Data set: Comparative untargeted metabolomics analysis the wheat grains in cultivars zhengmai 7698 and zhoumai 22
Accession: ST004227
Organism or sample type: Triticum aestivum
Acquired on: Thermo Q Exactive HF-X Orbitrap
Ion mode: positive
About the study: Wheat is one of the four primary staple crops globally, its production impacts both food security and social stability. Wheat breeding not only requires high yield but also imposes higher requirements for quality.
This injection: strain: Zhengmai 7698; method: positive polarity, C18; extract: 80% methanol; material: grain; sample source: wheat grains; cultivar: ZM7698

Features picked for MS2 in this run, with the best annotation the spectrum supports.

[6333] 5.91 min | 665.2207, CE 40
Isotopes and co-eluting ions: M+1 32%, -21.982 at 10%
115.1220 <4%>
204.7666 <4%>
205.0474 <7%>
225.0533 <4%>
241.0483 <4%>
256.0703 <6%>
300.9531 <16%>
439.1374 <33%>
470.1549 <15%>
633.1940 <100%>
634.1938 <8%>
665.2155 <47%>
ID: Likely formula C33H38O13 ([M+Na]+, ion C33H38NaO13+).
Fragment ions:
205.0474 = C9H10NaO4+
241.0483 = C12H10NaO4+
439.1374 = C22H24NaO8+
470.1549 = C23H27NaO9+•
633.1940 = C32H34NaO12+ loss of CH4O
665.2155 = C33H38NaO13+ precursor

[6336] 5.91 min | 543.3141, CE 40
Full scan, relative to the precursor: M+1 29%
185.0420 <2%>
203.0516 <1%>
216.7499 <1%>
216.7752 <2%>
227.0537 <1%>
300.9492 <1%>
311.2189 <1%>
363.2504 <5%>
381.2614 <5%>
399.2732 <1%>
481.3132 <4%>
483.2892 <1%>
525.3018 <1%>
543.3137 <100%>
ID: Likely formula C26H48O10 ([M+Na]+, ion C26H48NaO10+).
Fragment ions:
185.0420 = C6H10NaO5+
227.0537 = C8H12NaO6+
311.2189 = C16H32NaO4+
363.2504 = C20H36NaO4+ loss of C6H12O6
381.2614 = C20H38NaO5+ loss of C6H10O5
481.3132 = C25H46NaO7+ loss of CH2O3
543.3137 = C26H48NaO10+ precursor

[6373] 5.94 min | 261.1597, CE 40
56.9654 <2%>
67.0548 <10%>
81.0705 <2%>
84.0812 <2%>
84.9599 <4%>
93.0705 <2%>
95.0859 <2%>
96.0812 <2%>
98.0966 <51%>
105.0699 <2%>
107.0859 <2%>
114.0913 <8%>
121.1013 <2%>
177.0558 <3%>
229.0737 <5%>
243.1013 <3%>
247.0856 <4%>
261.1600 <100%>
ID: Likely formula C15H20N2O2 ([M+H]+, ion C15H21N2O2+).
Fragment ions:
67.0548 = C5H7+ loss of C10H14N2O2
98.0966 = C6H12N+ loss of C9H9NO2
114.0913 = C6H12NO+ loss of C9H9NO
261.1600 = C15H21N2O2+ precursor

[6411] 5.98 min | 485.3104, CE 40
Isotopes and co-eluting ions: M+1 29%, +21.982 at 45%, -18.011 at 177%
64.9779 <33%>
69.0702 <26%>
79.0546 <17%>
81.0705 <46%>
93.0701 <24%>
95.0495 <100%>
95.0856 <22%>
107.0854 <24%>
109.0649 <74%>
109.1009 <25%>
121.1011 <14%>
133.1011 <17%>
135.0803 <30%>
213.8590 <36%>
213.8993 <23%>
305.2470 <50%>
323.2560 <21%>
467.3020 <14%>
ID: Composition C26H45O8+; not identified further.
Fragment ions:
69.0702 = C5H9+
79.0546 = C6H7+
81.0705 = C6H9+
93.0701 = C7H9+
95.0495 = C6H7O+
95.0856 = C7H11+
107.0854 = C8H11+
109.0649 = C7H9O+
109.1009 = C8H13+
121.1011 = C9H13+
133.1011 = C10H13+
135.0803 = C9H11O+
305.2470 = C20H33O2+ loss of C6H12O6
467.3020 = C26H43O7+ loss of H2O

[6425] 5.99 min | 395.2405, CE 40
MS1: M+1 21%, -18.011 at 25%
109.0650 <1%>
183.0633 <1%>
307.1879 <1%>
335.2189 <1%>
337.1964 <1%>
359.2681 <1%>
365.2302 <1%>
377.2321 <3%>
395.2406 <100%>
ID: Likely formula C20H36O6 ([M+Na]+, ion C20H36NaO6+).
Fragment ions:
109.0650 = C7H9O+
183.0633 = C7H12NaO4+
307.1879 = C16H28NaO4+ loss of C4H8O2
335.2189 = C18H32NaO4+ loss of C2H4O2
365.2302 = C19H34NaO5+ loss of CH2O
377.2321 = C20H34NaO5+ loss of H2O
395.2406 = C20H36NaO6+ precursor

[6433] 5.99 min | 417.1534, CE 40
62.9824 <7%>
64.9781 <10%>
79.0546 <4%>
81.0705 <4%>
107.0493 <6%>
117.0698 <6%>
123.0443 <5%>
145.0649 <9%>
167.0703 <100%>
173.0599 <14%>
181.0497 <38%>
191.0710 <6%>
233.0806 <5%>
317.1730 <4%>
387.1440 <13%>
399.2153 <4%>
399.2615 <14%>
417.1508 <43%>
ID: Composition C22H25O8+; not identified further.
Candidates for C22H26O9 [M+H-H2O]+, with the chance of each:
34% Ciwujiatone, COc1cc(C(=O)C2COC(c3cc(OC)c(O)c(OC)c3)C2CO)cc(OC)c1O
66% other
Fragment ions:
107.0493 = C7H7O+
117.0698 = C9H9+
123.0443 = C7H7O2+
145.0649 = C10H9O+
167.0703 = C9H11O3+
173.0599 = C11H9O2+
181.0497 = C9H9O4+
191.0710 = C11H11O3+
233.0806 = C13H13O4+ loss of C9H12O4
387.1440 = C21H23O7+ loss of CH2O
417.1508 = C22H25O8+ precursor

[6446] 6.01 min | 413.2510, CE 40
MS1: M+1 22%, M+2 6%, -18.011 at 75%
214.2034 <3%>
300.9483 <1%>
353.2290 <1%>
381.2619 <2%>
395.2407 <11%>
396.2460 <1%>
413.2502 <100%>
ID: Likely formula C20H38O7 ([M+Na]+, ion C20H38NaO7+).
Fragment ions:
353.2290 = C18H34NaO5+ loss of C2H4O2
395.2407 = C20H36NaO6+ loss of H2O
413.2502 = C20H38NaO7+ precursor

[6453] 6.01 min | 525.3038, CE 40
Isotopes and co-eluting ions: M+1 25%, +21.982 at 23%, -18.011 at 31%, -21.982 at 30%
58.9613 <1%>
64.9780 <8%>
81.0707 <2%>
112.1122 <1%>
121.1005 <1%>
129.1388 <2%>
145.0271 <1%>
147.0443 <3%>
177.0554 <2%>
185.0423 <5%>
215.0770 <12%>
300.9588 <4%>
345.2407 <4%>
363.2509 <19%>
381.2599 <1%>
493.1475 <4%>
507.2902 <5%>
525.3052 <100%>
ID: Likely formula C26H46O9 ([M+Na]+, ion C26H46NaO9+).
Fragment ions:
81.0707 = C6H9+
145.0271 = C7H6NaO2+
147.0443 = C9H7O2+
177.0554 = C10H9O3+
185.0423 = C6H10NaO5+
215.0770 = C6H15O8+
345.2407 = C20H34NaO3+ loss of C6H12O6
363.2509 = C20H36NaO4+ loss of C6H10O5
525.3052 = C26H46NaO9+ precursor

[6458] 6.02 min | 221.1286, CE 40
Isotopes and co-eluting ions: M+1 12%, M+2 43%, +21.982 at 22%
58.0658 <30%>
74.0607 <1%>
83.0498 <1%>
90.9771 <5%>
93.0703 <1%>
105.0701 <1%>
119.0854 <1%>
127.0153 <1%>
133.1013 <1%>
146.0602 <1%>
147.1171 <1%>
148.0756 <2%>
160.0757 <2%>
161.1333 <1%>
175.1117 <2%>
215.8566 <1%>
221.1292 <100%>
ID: Likely formula C12H16N2O2 ([M+H]+, ion C12H17N2O2+).
Candidates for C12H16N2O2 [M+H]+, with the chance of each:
63% O=c1cccc2n1CC1CC2CN(CO)C1
6% CN1CC2CC(C1)C(O)n1c2cccc1=O
31% other
Fragment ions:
58.0658 = C3H8N+ loss of C9H9NO2
74.0607 = C3H8NO+ loss of C9H9NO
148.0756 = C9H10NO+ loss of C3H7NO
160.0757 = C10H10NO+ loss of C2H7NO
221.1292 = C12H17N2O2+ precursor

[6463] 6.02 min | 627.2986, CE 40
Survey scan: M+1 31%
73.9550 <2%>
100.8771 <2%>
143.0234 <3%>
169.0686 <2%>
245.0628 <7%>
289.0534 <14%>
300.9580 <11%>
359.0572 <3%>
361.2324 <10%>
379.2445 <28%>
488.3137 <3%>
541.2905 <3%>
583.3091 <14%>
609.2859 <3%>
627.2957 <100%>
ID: Formula C27H41F2N8O5P ([M+H]+), rings plus double bonds: 11. No structure assigned.
Fragment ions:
359.0572 = C10H10F2N8O3P+
488.3137 = C25H39FN7O2+ loss of C2H3FNO3P
583.3091 = C26H42F2N8O3P+ loss of CO2
609.2859 = C27H40F2N8O4P+ loss of H2O
627.2957 = C27H42F2N8O5P+ precursor

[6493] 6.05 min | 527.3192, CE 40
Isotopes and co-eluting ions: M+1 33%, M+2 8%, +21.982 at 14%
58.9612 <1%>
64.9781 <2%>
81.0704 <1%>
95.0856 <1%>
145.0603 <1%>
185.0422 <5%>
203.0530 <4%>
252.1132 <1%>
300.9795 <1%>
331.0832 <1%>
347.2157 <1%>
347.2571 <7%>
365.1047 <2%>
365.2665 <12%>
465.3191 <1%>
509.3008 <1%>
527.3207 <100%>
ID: Likely formula C26H48O9 ([M+Na]+, ion C26H48NaO9+).
Fragment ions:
81.0704 = C6H9+
95.0856 = C7H11+
185.0422 = C6H10NaO5+
203.0530 = C6H12NaO6+
347.2571 = C20H36NaO3+ loss of C6H12O6
365.2665 = C20H38NaO4+ loss of C6H10O5
465.3191 = C25H46NaO6+ loss of CH2O3
527.3207 = C26H48NaO9+ precursor

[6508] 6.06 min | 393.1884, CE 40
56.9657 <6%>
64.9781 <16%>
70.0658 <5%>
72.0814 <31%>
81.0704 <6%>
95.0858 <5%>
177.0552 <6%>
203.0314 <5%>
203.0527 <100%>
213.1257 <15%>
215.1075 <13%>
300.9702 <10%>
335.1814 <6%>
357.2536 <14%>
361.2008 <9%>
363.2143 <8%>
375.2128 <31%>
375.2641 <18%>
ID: Composition C19H30NaO7+; not identified further. This ion alone may not settle the call.
Fragment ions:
81.0704 = C6H9+
95.0858 = C7H11+
177.0552 = C10H9O3+
203.0314 = C9H8NaO4+ loss of C10H22O3
203.0527 = C6H12NaO6+ loss of C13H18O
213.1257 = C13H18NaO+ loss of C6H12O6
215.1075 = C14H15O2+ loss of C5H15NaO5

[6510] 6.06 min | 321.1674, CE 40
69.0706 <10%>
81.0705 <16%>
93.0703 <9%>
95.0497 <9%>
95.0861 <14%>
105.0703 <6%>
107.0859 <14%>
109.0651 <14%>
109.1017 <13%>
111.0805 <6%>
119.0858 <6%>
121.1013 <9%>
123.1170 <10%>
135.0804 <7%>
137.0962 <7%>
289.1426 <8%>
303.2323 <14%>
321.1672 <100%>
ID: Likely formula C16H26O5 ([M+Na]+, ion C16H26NaO5+).
Fragment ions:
69.0706 = C5H9+
81.0705 = C6H9+
93.0703 = C7H9+
95.0497 = C6H7O+
95.0861 = C7H11+
105.0703 = C8H9+
107.0859 = C8H11+
109.0651 = C7H9O+
109.1017 = C8H13+
111.0805 = C7H11O+
119.0858 = C9H11+
121.1013 = C9H13+
123.1170 = C9H15+ loss of C7H11NaO5
135.0804 = C9H11O+ loss of C7H15NaO4
137.0962 = C9H13O+ loss of C7H13NaO4
289.1426 = C15H22NaO4+ loss of CH4O
321.1672 = C16H26NaO5+ precursor

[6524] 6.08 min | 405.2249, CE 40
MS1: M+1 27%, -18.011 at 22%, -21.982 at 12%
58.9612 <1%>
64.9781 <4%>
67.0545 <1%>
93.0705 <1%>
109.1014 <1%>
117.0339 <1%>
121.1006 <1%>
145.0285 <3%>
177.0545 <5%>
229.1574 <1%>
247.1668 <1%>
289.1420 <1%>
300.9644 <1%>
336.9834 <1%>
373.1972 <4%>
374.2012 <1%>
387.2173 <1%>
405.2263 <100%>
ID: Likely formula C21H34O6 ([M+Na]+, ion C21H34NaO6+).
Fragment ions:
67.0545 = C5H7+
93.0705 = C7H9+
109.1014 = C8H13+
117.0339 = C8H5O+
121.1006 = C9H13+
145.0285 = C9H5O2+
177.0545 = C10H9O3+
229.1574 = C14H22NaO+ loss of C7H12O5
247.1668 = C14H24NaO2+ loss of C7H10O4
289.1420 = C15H22NaO4+ loss of C6H12O2
405.2263 = C21H34NaO6+ precursor

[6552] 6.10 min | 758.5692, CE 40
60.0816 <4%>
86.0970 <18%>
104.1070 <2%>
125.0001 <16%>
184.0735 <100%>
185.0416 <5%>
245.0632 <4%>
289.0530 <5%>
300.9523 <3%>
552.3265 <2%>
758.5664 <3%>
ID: Lipid PC 34:2 (C42H80NO8P, [M+H]+); chains and positions are not fixed.
Fragment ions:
60.0816 = C3H10N+
86.0970 = C5H12N+
125.0001 = C2H6O4P+
184.0735 = C5H15NO4P+
758.5664 = C42H81NO8P+ precursor

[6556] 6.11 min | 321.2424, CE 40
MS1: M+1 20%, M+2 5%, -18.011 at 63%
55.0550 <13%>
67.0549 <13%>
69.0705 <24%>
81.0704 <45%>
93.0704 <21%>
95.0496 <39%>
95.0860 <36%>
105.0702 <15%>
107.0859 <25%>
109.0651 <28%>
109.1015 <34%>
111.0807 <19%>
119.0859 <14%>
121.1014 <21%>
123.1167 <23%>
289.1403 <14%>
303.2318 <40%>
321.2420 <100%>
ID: Composition C20H33O3+; not identified further.
Fragment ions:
55.0550 = C4H7+
67.0549 = C5H7+
69.0705 = C5H9+
81.0704 = C6H9+
93.0704 = C7H9+
95.0496 = C6H7O+
95.0860 = C7H11+
105.0702 = C8H9+
107.0859 = C8H11+
109.0651 = C7H9O+
109.1015 = C8H13+
111.0807 = C7H11O+
119.0859 = C9H11+
121.1014 = C9H13+
123.1167 = C9H15+ loss of C11H18O3
303.2318 = C20H31O2+ loss of H2O
321.2420 = C20H33O3+ precursor

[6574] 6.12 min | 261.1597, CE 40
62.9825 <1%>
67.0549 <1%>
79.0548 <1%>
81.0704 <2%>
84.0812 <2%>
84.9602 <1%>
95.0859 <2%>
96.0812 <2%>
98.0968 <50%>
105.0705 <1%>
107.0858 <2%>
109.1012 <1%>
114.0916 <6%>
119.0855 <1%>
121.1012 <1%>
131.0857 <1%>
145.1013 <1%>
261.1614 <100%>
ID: Likely formula C15H20N2O2 ([M+H]+, ion C15H21N2O2+).
Fragment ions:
84.0812 = C5H10N+ loss of C10H11NO2
98.0968 = C6H12N+ loss of C9H9NO2
114.0916 = C6H12NO+ loss of C9H9NO
261.1614 = C15H21N2O2+ precursor

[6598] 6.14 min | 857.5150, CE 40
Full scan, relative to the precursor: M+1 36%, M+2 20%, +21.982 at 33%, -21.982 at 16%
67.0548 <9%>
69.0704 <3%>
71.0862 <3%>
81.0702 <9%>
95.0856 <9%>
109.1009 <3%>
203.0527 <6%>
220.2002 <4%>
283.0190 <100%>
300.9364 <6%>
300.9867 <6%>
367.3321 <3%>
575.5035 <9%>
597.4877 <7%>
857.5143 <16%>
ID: Likely formula C43H79O13P ([M+Na]+, ion C43H79NaO13P+).
Fragment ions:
67.0548 = C5H7+
81.0702 = C6H9+
95.0856 = C7H11+
203.0527 = C6H12NaO6+
283.0190 = C6H13NaO9P+
857.5143 = C43H79NaO13P+ precursor

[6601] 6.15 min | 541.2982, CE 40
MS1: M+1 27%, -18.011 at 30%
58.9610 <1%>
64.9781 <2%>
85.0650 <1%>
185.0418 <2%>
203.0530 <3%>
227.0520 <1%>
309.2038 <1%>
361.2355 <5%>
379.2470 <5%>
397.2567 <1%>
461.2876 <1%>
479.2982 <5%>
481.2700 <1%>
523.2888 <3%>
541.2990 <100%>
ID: Likely formula C26H46O10 ([M+Na]+, ion C26H46NaO10+).
Fragment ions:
85.0650 = C5H9O+
185.0418 = C6H10NaO5+
203.0530 = C6H12NaO6+
309.2038 = C16H30NaO4+
361.2355 = C20H34NaO4+ loss of C6H12O6
379.2470 = C20H36NaO5+ loss of C6H10O5
397.2567 = C20H38NaO6+ loss of C6H8O4
461.2876 = C25H42NaO6+ loss of CH4O4
479.2982 = C25H44NaO7+ loss of CH2O3
523.2888 = C26H44NaO9+ loss of H2O
541.2990 = C26H46NaO10+ precursor

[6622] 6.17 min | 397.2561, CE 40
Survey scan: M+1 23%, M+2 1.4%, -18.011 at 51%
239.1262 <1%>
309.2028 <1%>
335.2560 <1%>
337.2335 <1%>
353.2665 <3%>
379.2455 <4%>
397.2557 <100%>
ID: Likely formula C20H38O6 ([M+Na]+, ion C20H38NaO6+).
Fragment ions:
239.1262 = C11H20NaO4+ loss of C9H18O2
335.2560 = C19H36NaO3+ loss of CH2O3
353.2665 = C19H38NaO4+ loss of CO2
379.2455 = C20H36NaO5+ loss of H2O
397.2557 = C20H38NaO6+ precursor

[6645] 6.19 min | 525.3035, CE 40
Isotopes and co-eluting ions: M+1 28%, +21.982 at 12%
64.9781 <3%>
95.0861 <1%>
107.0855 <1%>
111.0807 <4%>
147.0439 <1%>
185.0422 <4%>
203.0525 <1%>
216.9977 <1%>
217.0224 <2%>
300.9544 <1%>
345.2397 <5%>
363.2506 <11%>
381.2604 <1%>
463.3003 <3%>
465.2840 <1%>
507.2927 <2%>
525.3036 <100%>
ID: Likely formula C26H46O9 ([M+Na]+, ion C26H46NaO9+).
Fragment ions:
95.0861 = C7H11+
107.0855 = C8H11+
111.0807 = C7H11O+
147.0439 = C9H7O2+
185.0422 = C6H10NaO5+
203.0525 = C6H12NaO6+
216.9977 = C7H5O8+
345.2397 = C20H34NaO3+ loss of C6H12O6
363.2506 = C20H36NaO4+ loss of C6H10O5
381.2604 = C20H38NaO5+ loss of C6H8O4
465.2840 = C24H42NaO7+ loss of C2H4O2
507.2927 = C26H44NaO8+ loss of H2O
525.3036 = C26H46NaO9+ precursor

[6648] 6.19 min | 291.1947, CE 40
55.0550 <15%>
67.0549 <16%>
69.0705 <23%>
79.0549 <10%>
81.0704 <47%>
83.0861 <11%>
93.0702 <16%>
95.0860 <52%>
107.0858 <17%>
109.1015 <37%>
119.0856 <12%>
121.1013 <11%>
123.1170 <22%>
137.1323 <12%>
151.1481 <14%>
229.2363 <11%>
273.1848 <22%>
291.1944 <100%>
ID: Composition C18H27O3+; not identified further.
Fragment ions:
55.0550 = C4H7+
67.0549 = C5H7+
69.0705 = C5H9+
79.0549 = C6H7+
81.0704 = C6H9+
83.0861 = C6H11+
93.0702 = C7H9+ loss of C11H18O3
95.0860 = C7H11+ loss of C11H16O3
107.0858 = C8H11+ loss of C10H16O3
109.1015 = C8H13+ loss of C10H14O3
119.0856 = C9H11+ loss of C9H16O3
121.1013 = C9H13+ loss of C9H14O3
123.1170 = C9H15+ loss of C9H12O3
137.1323 = C10H17+ loss of C8H10O3
151.1481 = C11H19+ loss of C7H8O3
273.1848 = C18H25O2+ loss of H2O
291.1944 = C18H27O3+ precursor

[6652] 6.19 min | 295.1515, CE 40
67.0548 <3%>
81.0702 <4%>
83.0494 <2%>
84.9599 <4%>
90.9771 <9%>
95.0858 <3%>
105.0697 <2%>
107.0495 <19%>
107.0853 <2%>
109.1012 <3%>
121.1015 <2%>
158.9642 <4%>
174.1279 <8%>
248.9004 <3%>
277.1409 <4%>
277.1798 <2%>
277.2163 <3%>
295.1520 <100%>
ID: Likely formula C14H24O5 ([M+Na]+, ion C14H24NaO5+).
Fragment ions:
67.0548 = C5H7+
81.0702 = C6H9+
83.0494 = C5H7O+
95.0858 = C7H11+
105.0697 = C8H9+ loss of C6H15NaO5
107.0495 = C7H7O+ loss of C7H17NaO4
107.0853 = C8H11+ loss of C6H13NaO5
109.1012 = C8H13+ loss of C6H11NaO5
121.1015 = C9H13+ loss of C5H11NaO5
277.1409 = C14H22NaO4+ loss of H2O
295.1520 = C14H24NaO5+ precursor

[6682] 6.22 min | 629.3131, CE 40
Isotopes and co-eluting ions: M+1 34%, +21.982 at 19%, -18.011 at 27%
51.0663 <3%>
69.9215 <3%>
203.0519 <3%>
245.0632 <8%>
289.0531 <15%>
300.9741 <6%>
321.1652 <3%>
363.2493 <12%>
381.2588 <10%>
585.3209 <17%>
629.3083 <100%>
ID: Unknown.

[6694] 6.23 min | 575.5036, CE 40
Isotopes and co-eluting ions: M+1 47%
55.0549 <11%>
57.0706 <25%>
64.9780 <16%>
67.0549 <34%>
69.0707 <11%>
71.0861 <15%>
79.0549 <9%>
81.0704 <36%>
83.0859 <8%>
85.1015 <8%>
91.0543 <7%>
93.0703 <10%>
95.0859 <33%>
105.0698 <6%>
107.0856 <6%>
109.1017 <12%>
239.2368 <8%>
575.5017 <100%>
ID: Likely formula C37H68O5 ([M+H-H2O]+, ion C37H67O4+). Class: Glycerolipids.
Fragment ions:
55.0549 = C4H7+
57.0706 = C4H9+
67.0549 = C5H7+
69.0707 = C5H9+
71.0861 = C5H11+
79.0549 = C6H7+
81.0704 = C6H9+
83.0859 = C6H11+
85.1015 = C6H13+
91.0543 = C7H7+
93.0703 = C7H9+
95.0859 = C7H11+
105.0698 = C8H9+
107.0856 = C8H11+
109.1017 = C8H13+
239.2368 = C16H31O+
575.5017 = C37H67O4+ precursor

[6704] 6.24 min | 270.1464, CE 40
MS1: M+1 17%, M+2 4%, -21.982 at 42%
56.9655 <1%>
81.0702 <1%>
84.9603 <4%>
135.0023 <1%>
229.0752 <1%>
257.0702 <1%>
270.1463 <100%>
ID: Unassigned.

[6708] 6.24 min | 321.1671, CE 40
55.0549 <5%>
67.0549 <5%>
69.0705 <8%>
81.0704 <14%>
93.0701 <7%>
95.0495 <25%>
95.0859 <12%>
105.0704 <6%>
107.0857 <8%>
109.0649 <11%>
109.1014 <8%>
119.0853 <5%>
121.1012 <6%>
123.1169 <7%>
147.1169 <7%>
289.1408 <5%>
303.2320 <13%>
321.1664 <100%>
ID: Likely formula C16H26O5 ([M+Na]+, ion C16H26NaO5+).
Fragment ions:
55.0549 = C4H7+
67.0549 = C5H7+
69.0705 = C5H9+
81.0704 = C6H9+
93.0701 = C7H9+
95.0495 = C6H7O+
95.0859 = C7H11+
105.0704 = C8H9+
107.0857 = C8H11+
109.0649 = C7H9O+
109.1014 = C8H13+
119.0853 = C9H11+
121.1012 = C9H13+
123.1169 = C9H15+ loss of C7H11NaO5
147.1169 = C11H15+ loss of C5H11NaO5
289.1408 = C15H22NaO4+ loss of CH4O
321.1664 = C16H26NaO5+ precursor

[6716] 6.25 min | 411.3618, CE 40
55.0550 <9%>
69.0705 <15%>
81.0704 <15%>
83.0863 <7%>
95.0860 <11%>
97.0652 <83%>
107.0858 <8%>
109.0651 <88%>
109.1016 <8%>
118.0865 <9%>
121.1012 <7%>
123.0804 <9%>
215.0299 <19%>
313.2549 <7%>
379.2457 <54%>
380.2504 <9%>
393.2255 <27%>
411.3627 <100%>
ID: Likely formula C29H46O ([M+H]+, ion C29H47O+).
Candidates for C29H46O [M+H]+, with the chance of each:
15% Stigmasta-4,22-dien-3-one, CCC(C=CC(C)C1CCC2C3CCC4=CC(=O)CCC4(C)C3CCC12C)C(C)C
85% other
Fragment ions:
55.0550 = C4H7+
69.0705 = C5H9+
81.0704 = C6H9+
83.0863 = C6H11+
95.0860 = C7H11+
97.0652 = C6H9O+
107.0858 = C8H11+
109.0651 = C7H9O+
109.1016 = C8H13+
121.1012 = C9H13+
123.0804 = C8H11O+
313.2549 = C22H33O+ loss of C7H14
411.3627 = C29H47O+ precursor

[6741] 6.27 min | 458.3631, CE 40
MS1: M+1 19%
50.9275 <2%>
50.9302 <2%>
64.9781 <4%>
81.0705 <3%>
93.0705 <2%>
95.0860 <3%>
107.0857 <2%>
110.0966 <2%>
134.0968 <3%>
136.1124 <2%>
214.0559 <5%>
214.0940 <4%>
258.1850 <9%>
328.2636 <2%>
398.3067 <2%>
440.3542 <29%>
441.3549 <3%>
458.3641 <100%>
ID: Composition C29H48NO3+; not identified further.
Fragment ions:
81.0705 = C6H9+
93.0705 = C7H9+
95.0860 = C7H11+
107.0857 = C8H11+
110.0966 = C7H12N+
134.0968 = C9H12N+
136.1124 = C9H14N+
258.1850 = C17H24NO+
328.2636 = C22H34NO+ loss of C7H14O2
398.3067 = C26H40NO2+ loss of C3H8O
440.3542 = C29H46NO2+ loss of H2O
458.3641 = C29H48NO3+ precursor
